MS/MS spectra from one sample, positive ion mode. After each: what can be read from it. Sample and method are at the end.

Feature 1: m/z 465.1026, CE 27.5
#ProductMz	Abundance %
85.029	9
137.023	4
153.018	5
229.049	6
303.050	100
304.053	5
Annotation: Level 2: Hyperoside | C21H20O12 | [M+H]+ | O=c1c(OC2OC(CO)C(O)C(O)C2O)c(-c2ccc(O)c(O)c2)oc2cc(O)cc(O)c12 Alternative with the same formula: Isoquercitroside (O=c1c(OC2OC(C(O)CO)C(O)C2O)c(-c2ccc(O)c(O)c2)oc2cc(O)cc(O)c12).
Annotated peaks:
- 303.050 = C15H11O7+
- 229.049 = C13H9O4+
- 153.018 = C7H5O4+
- 137.023 = C7H5O3+
- 85.029 = C4H5O2+

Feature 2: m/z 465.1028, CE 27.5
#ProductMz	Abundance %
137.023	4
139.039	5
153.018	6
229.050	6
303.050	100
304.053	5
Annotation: The ion is C21H21O12+. Estimated probability 1.00.
Annotated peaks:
- 303.050 = C15H11O7+
- 229.050 = C13H9O4+
- 153.018 = C7H5O4+
- 139.039 = C7H7O3+
- 137.023 = C7H5O3+

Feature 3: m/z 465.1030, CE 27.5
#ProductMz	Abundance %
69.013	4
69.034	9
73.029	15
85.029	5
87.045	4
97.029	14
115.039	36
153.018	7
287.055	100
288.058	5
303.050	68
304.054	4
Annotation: The ion is C21H21O12+. Estimated probability 1.00.
Annotated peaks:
- 303.050 = C15H11O7+
- 287.055 = C15H11O6+
- 153.018 = C7H5O4+
- 115.039 = C5H7O3+
- 97.029 = C5H5O2+
- 87.045 = C4H7O2+
- 85.029 = C4H5O2+
- 73.029 = C3H5O2+
- 69.034 = C4H5O+

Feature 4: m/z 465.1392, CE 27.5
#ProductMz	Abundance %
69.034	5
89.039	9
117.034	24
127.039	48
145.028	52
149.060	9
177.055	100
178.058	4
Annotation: The ion is C22H25O11+. Estimated probability 1.00.
Annotated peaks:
- 177.055 = C10H9O3+
- 149.060 = C9H9O2+
- 145.028 = C9H5O2+
- 127.039 = C6H7O3+
- 117.034 = C8H5O+
- 89.039 = C7H5+
- 69.034 = C4H5O+

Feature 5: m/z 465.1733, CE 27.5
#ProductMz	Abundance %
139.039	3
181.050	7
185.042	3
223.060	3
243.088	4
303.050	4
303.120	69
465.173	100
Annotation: C21H30NaO10+; most likely C21H30O10 as [M+Na]+. No structure assigned. Estimated probability 0.91.
Annotated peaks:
- 465.173 = precursor
- 303.120 = C15H20NaO5+
- 223.060 = C11H11O5+
- 185.042 = C6H10NaO5+
- 181.050 = C9H9O4+
- 139.039 = C7H7O3+

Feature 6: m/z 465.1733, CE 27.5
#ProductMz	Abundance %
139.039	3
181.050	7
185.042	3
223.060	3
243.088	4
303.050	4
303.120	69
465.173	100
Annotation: C21H30NaO10+; most likely C21H30O10 as [M+Na]+. No structure assigned. Estimated probability 0.91.
Annotated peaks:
- 465.173 = precursor
- 303.120 = C15H20NaO5+
- 223.060 = C11H11O5+
- 185.042 = C6H10NaO5+
- 181.050 = C9H9O4+
- 139.039 = C7H7O3+

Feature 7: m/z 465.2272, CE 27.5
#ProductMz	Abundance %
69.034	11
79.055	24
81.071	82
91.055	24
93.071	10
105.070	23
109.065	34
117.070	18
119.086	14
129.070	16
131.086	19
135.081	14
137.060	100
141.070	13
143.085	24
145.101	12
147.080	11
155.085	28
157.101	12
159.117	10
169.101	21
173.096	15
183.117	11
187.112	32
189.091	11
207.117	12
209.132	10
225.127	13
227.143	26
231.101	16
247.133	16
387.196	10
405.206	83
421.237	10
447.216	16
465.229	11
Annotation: The ion is C28H33O6+. Estimated probability 0.93.
Annotated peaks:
- 465.229 = precursor
- 447.216 = C28H31O5+
- 421.237 = C27H33O4+
- 405.206 = C26H29O4+
- 387.196 = C26H27O3+
- 247.133 = C15H19O3+
- 227.143 = C16H19O+
- 225.127 = C16H17O+
- 209.132 = C16H17+
- 207.117 = C16H15+
- 189.091 = C12H13O2+
- 187.112 = C13H15O+
- 183.117 = C14H15+
- 173.096 = C12H13O+
- 169.101 = C13H13+
- 159.117 = C12H15+
- 157.101 = C12H13+
- 155.085 = C12H11+
- 147.080 = C10H11O+
- 145.101 = C11H13+
- 143.085 = C11H11+
- 141.070 = C11H9+
- 137.060 = C8H9O2+
- 135.081 = C9H11O+
- 131.086 = C10H11+
- 129.070 = C10H9+
- 119.086 = C9H11+
- 117.070 = C9H9+
- 109.065 = C7H9O+
- 105.070 = C8H9+
- 93.071 = C7H9+
- 91.055 = C7H7+
- 81.071 = C6H9+
- 79.055 = C6H7+
- 69.034 = C4H5O+

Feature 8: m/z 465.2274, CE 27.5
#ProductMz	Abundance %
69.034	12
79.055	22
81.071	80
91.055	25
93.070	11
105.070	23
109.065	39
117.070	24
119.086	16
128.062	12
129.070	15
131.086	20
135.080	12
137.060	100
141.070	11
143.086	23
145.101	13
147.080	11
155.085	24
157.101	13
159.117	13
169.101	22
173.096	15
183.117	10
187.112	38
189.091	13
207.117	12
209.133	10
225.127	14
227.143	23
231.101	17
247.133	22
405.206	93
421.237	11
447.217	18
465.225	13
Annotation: The ion is C28H33O6+. Estimated probability 0.93.
Annotated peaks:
- 465.225 = precursor
- 447.217 = C28H31O5+
- 421.237 = C27H33O4+
- 405.206 = C26H29O4+
- 247.133 = C15H19O3+
- 231.101 = C14H15O3+
- 227.143 = C16H19O+
- 225.127 = C16H17O+
- 209.133 = C16H17+
- 207.117 = C16H15+
- 189.091 = C12H13O2+
- 187.112 = C13H15O+
- 183.117 = C14H15+
- 173.096 = C12H13O+
- 169.101 = C13H13+
- 159.117 = C12H15+
- 157.101 = C12H13+
- 155.085 = C12H11+
- 147.080 = C10H11O+
- 145.101 = C11H13+
- 143.086 = C11H11+
- 141.070 = C11H9+
- 137.060 = C8H9O2+
- 135.080 = C9H11O+
- 131.086 = C10H11+
- 129.070 = C10H9+
- 128.062 = C10H8+•
- 119.086 = C9H11+
- 117.070 = C9H9+
- 109.065 = C7H9O+
- 105.070 = C8H9+
- 93.070 = C7H9+
- 91.055 = C7H7+
- 81.071 = C6H9+
- 79.055 = C6H7+
- 69.034 = C4H5O+

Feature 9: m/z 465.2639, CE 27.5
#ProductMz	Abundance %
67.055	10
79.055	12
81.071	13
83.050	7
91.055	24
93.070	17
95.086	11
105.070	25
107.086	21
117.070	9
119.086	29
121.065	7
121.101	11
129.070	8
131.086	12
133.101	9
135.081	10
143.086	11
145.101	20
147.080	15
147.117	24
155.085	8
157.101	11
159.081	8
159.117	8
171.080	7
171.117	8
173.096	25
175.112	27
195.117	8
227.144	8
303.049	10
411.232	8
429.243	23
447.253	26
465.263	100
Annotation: Ion formula probably C29H37O5+. Estimated probability 0.84.
Annotated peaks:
- 465.263 = precursor
- 447.253 = C29H35O4+
- 429.243 = C29H33O3+
- 411.232 = C29H31O2+
- 227.144 = C16H19O+
- 195.117 = C15H15+
- 175.112 = C12H15O+
- 173.096 = C12H13O+
- 171.117 = C13H15+
- 171.080 = C12H11O+
- 159.117 = C12H15+
- 159.081 = C11H11O+
- 157.101 = C12H13+
- 155.085 = C12H11+
- 147.117 = C11H15+
- 147.080 = C10H11O+
- 145.101 = C11H13+
- 143.086 = C11H11+
- 135.081 = C9H11O+
- 133.101 = C10H13+
- 131.086 = C10H11+
- 129.070 = C10H9+
- 121.101 = C9H13+
- 121.065 = C8H9O+
- 119.086 = C9H11+
- 117.070 = C9H9+
- 107.086 = C8H11+
- 105.070 = C8H9+
- 95.086 = C7H11+
- 93.070 = C7H9+
- 91.055 = C7H7+
- 83.050 = C5H7O+
- 81.071 = C6H9+
- 79.055 = C6H7+
- 67.055 = C5H7+

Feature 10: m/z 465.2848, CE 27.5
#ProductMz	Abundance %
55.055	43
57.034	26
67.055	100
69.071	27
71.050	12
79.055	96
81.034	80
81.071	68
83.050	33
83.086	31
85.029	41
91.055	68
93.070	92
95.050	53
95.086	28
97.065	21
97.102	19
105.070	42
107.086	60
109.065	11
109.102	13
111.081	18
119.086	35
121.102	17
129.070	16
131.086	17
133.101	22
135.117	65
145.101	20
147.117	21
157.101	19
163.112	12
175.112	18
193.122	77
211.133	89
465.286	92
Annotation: The ion is C26H41O7+. Estimated probability 0.96.
Annotated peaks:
- 465.286 = precursor
- 211.133 = C12H19O3+
- 193.122 = C12H17O2+
- 175.112 = C12H15O+
- 163.112 = C11H15O+
- 157.101 = C12H13+
- 147.117 = C11H15+
- 145.101 = C11H13+
- 135.117 = C10H15+
- 133.101 = C10H13+
- 131.086 = C10H11+
- 129.070 = C10H9+
- 121.102 = C9H13+
- 119.086 = C9H11+
- 111.081 = C7H11O+
- 109.102 = C8H13+
- 109.065 = C7H9O+
- 107.086 = C8H11+
- 105.070 = C8H9+
- 97.102 = C7H13+
- 97.065 = C6H9O+
- 95.086 = C7H11+
- 95.050 = C6H7O+
- 93.070 = C7H9+
- 91.055 = C7H7+
- 85.029 = C4H5O2+
- 83.086 = C6H11+
- 83.050 = C5H7O+
- 81.071 = C6H9+
- 81.034 = C5H5O+
- 79.055 = C6H7+
- 71.050 = C4H7O+
- 69.071 = C5H9+
- 67.055 = C5H7+
- 57.034 = C3H5O+
- 55.055 = C4H7+

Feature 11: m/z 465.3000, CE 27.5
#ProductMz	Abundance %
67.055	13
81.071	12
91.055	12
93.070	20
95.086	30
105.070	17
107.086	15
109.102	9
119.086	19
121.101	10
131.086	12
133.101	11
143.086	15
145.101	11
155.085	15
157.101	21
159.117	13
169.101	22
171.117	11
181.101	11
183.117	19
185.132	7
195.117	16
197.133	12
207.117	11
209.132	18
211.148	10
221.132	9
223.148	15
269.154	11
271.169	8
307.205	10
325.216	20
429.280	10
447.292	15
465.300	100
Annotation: The ion is C30H41O4+. Estimated probability 1.00.
Annotated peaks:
- 465.300 = precursor
- 429.280 = C30H37O2+
- 325.216 = C22H29O2+
- 307.205 = C22H27O+
- 271.169 = C18H23O2+
- 269.154 = C18H21O2+
- 223.148 = C17H19+
- 221.132 = C17H17+
- 211.148 = C16H19+
- 209.132 = C16H17+
- 207.117 = C16H15+
- 197.133 = C15H17+
- 195.117 = C15H15+
- 185.132 = C14H17+
- 183.117 = C14H15+
- 181.101 = C14H13+
- 171.117 = C13H15+
- 169.101 = C13H13+
- 159.117 = C12H15+
- 157.101 = C12H13+
- 155.085 = C12H11+
- 145.101 = C11H13+
- 143.086 = C11H11+
- 133.101 = C10H13+
- 131.086 = C10H11+
- 121.101 = C9H13+
- 119.086 = C9H11+
- 109.102 = C8H13+
- 107.086 = C8H11+
- 105.070 = C8H9+
- 95.086 = C7H11+
- 93.070 = C7H9+
- 91.055 = C7H7+
- 81.071 = C6H9+
- 67.055 = C5H7+

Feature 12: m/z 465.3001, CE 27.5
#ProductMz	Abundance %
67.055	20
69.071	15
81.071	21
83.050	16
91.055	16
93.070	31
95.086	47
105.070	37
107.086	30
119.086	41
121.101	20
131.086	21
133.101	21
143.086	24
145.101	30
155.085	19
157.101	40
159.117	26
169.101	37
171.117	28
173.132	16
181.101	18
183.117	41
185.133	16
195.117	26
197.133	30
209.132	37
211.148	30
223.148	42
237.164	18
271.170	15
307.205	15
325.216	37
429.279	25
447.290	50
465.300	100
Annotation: Level 3: related to the [M+H-2H2O]+ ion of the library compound, CC(C)=CC1CC(C2CCC3(C)C4=CCC5C(C)(C)C(O)CCC5(C)C4CC(C=O)=C23)C(O)O1, with +O2 (+31.9898 Da). 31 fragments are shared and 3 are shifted. That gives C30H41O4+. The scaffold is a hypothesis.
Annotated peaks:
- 465.300 = precursor
- 447.290 = C30H39O3+
- 271.170 = C18H23O2+
- 237.164 = C18H21+
- 223.148 = C17H19+
- 211.148 = C16H19+
- 209.132 = C16H17+
- 197.133 = C15H17+
- 195.117 = C15H15+
- 185.133 = C14H17+
- 183.117 = C14H15+
- 181.101 = C14H13+
- 173.132 = C13H17+
- 171.117 = C13H15+
- 169.101 = C13H13+
- 159.117 = C12H15+
- 157.101 = C12H13+
- 155.085 = C12H11+
- 145.101 = C11H13+
- 143.086 = C11H11+
- 133.101 = C10H13+
- 131.086 = C10H11+
- 121.101 = C9H13+
- 119.086 = C9H11+
- 107.086 = C8H11+
- 105.070 = C8H9+
- 95.086 = C7H11+
- 93.070 = C7H9+
- 81.071 = C6H9+
- 69.071 = C5H9+
- 67.055 = C5H7+

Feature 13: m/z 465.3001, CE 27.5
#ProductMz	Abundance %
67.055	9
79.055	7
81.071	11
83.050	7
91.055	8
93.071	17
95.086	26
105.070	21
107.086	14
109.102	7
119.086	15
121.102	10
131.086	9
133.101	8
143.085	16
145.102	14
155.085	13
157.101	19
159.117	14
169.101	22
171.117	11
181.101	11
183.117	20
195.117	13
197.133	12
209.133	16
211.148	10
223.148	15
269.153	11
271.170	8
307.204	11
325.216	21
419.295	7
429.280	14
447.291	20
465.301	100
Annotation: The ion is C30H41O4+. Estimated probability 1.00.
Annotated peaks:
- 465.301 = precursor
- 447.291 = C30H39O3+
- 429.280 = C30H37O2+
- 419.295 = C29H39O2+
- 325.216 = C22H29O2+
- 271.170 = C18H23O2+
- 223.148 = C17H19+
- 211.148 = C16H19+
- 209.133 = C16H17+
- 197.133 = C15H17+
- 195.117 = C15H15+
- 183.117 = C14H15+
- 181.101 = C14H13+
- 171.117 = C13H15+
- 169.101 = C13H13+
- 159.117 = C12H15+
- 157.101 = C12H13+
- 155.085 = C12H11+
- 145.102 = C11H13+
- 143.085 = C11H11+
- 133.101 = C10H13+
- 131.086 = C10H11+
- 121.102 = C9H13+
- 119.086 = C9H11+
- 109.102 = C8H13+
- 107.086 = C8H11+
- 105.070 = C8H9+
- 95.086 = C7H11+
- 93.071 = C7H9+
- 91.055 = C7H7+
- 83.050 = C5H7O+
- 81.071 = C6H9+
- 79.055 = C6H7+
- 67.055 = C5H7+

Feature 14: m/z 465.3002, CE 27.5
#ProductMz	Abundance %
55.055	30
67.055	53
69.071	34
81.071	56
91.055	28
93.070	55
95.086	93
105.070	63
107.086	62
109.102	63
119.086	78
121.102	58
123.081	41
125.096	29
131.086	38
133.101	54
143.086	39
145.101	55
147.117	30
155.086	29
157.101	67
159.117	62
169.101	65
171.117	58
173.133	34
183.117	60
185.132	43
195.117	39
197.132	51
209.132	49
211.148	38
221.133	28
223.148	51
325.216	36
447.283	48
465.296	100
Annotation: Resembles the [M+H-2H2O]+ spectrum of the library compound (CC(C)=CC1CC(C2CCC3(C)C4=CCC5C(C)(C)C(O)CCC5(C)C4CC(C=O)=C23)C(O)O1, m/z 433.3101); the precursor differs by +O2. (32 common, 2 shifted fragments) Ion formula C30H41O4+. The scaffold is a hypothesis.
Annotated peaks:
- 465.296 = precursor
- 223.148 = C17H19+
- 221.133 = C17H17+
- 211.148 = C16H19+
- 209.132 = C16H17+
- 197.132 = C15H17+
- 195.117 = C15H15+
- 185.132 = C14H17+
- 183.117 = C14H15+
- 173.133 = C13H17+
- 171.117 = C13H15+
- 169.101 = C13H13+
- 159.117 = C12H15+
- 157.101 = C12H13+
- 155.086 = C12H11+
- 147.117 = C11H15+
- 145.101 = C11H13+
- 143.086 = C11H11+
- 133.101 = C10H13+
- 131.086 = C10H11+
- 121.102 = C9H13+
- 119.086 = C9H11+
- 109.102 = C8H13+
- 107.086 = C8H11+
- 105.070 = C8H9+
- 95.086 = C7H11+
- 93.070 = C7H9+
- 81.071 = C6H9+
- 69.071 = C5H9+
- 67.055 = C5H7+

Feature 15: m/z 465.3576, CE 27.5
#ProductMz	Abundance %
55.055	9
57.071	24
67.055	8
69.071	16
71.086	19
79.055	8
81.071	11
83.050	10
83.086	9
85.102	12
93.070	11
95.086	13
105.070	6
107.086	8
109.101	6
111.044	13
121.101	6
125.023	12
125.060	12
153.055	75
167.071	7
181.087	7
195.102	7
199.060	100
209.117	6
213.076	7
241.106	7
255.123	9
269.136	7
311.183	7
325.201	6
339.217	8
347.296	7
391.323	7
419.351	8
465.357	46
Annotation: The ion is C28H49O5+. Estimated probability 0.93.
Annotated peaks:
- 465.357 = precursor
- 391.323 = C25H43O3+
- 347.296 = C23H39O2+
- 339.217 = C19H31O5+
- 325.201 = C18H29O5+
- 255.123 = C13H19O5+
- 213.076 = C10H13O5+
- 209.117 = C12H17O3+
- 199.060 = C9H11O5+
- 195.102 = C11H15O3+
- 181.087 = C10H13O3+
- 167.071 = C9H11O3+
- 153.055 = C8H9O3+
- 125.060 = C7H9O2+
- 125.023 = C6H5O3+
- 121.101 = C9H13+
- 111.044 = C6H7O2+
- 109.101 = C8H13+
- 107.086 = C8H11+
- 105.070 = C8H9+
- 95.086 = C7H11+
- 93.070 = C7H9+
- 85.102 = C6H13+
- 83.086 = C6H11+
- 83.050 = C5H7O+
- 81.071 = C6H9+
- 79.055 = C6H7+
- 71.086 = C5H11+
- 69.071 = C5H9+
- 67.055 = C5H7+
- 57.071 = C4H9+
- 55.055 = C4H7+

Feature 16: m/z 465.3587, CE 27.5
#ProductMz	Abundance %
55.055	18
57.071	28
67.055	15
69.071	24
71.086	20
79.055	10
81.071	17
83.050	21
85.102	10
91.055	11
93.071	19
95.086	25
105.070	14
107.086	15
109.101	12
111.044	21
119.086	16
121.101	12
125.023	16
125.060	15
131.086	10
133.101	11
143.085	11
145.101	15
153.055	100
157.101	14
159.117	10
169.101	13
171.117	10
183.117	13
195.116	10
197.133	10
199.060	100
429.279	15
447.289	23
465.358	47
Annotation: The ion is C28H49O5+. Estimated probability 0.93.
Annotated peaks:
- 465.358 = precursor
- 199.060 = C9H11O5+
- 197.133 = C15H17+
- 183.117 = C14H15+
- 171.117 = C13H15+
- 169.101 = C13H13+
- 159.117 = C12H15+
- 157.101 = C12H13+
- 153.055 = C8H9O3+
- 145.101 = C11H13+
- 143.085 = C11H11+
- 133.101 = C10H13+
- 131.086 = C10H11+
- 125.060 = C7H9O2+
- 125.023 = C6H5O3+
- 121.101 = C9H13+
- 119.086 = C9H11+
- 111.044 = C6H7O2+
- 109.101 = C8H13+
- 107.086 = C8H11+
- 105.070 = C8H9+
- 95.086 = C7H11+
- 93.071 = C7H9+
- 91.055 = C7H7+
- 85.102 = C6H13+
- 83.050 = C5H7O+
- 81.071 = C6H9+
- 79.055 = C6H7+
- 71.086 = C5H11+
- 69.071 = C5H9+
- 67.055 = C5H7+
- 57.071 = C4H9+
- 55.055 = C4H7+

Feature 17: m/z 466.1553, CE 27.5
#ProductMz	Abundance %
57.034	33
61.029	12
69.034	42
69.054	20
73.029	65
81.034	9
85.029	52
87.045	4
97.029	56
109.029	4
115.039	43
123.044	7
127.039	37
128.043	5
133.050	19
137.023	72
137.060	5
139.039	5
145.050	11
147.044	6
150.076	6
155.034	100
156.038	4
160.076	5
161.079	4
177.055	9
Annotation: C18H28NO13+; most likely C18H24O13 as [M+NH4]+. No structure assigned. Estimated probability 0.98.
Annotated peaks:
- 177.055 = C10H9O3+
- 160.076 = C10H10NO+
- 155.034 = C7H7O4+
- 150.076 = C5H12NO4+
- 147.044 = C9H7O2+
- 145.050 = C6H9O4+
- 139.039 = C7H7O3+
- 137.060 = C8H9O2+
- 137.023 = C7H5O3+
- 133.050 = C5H9O4+
- 127.039 = C6H7O3+
- 123.044 = C7H7O2+
- 115.039 = C5H7O3+
- 109.029 = C6H5O2+
- 97.029 = C5H5O2+
- 87.045 = C4H7O2+
- 85.029 = C4H5O2+
- 81.034 = C5H5O+
- 73.029 = C3H5O2+
- 69.034 = C4H5O+
- 61.029 = C2H5O2+
- 57.034 = C3H5O+

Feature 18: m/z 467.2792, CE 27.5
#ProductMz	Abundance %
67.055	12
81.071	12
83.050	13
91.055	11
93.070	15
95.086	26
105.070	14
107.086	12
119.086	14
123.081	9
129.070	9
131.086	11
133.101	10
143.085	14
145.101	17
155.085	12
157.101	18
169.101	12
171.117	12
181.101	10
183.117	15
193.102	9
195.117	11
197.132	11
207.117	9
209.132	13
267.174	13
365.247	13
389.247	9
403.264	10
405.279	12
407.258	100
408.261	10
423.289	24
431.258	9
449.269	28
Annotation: The ion is C29H39O5+. Estimated probability 0.97.
Annotated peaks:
- 449.269 = C29H37O4+
- 431.258 = C29H35O3+
- 423.289 = C28H39O3+
- 407.258 = C27H35O3+
- 405.279 = C28H37O2+
- 403.264 = C28H35O2+
- 389.247 = C27H33O2+
- 365.247 = C25H33O2+
- 267.174 = C19H23O+
- 209.132 = C16H17+
- 207.117 = C16H15+
- 197.132 = C15H17+
- 195.117 = C15H15+
- 193.102 = C15H13+
- 183.117 = C14H15+
- 181.101 = C14H13+
- 171.117 = C13H15+
- 169.101 = C13H13+
- 157.101 = C12H13+
- 155.085 = C12H11+
- 145.101 = C11H13+
- 143.085 = C11H11+
- 133.101 = C10H13+
- 131.086 = C10H11+
- 129.070 = C10H9+
- 123.081 = C8H11O+
- 119.086 = C9H11+
- 107.086 = C8H11+
- 105.070 = C8H9+
- 95.086 = C7H11+
- 93.070 = C7H9+
- 91.055 = C7H7+
- 83.050 = C5H7O+
- 81.071 = C6H9+
- 67.055 = C5H7+

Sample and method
Organism listed for the study: Schisandra chinensis
Mass spectrometer: Q Exactive
Data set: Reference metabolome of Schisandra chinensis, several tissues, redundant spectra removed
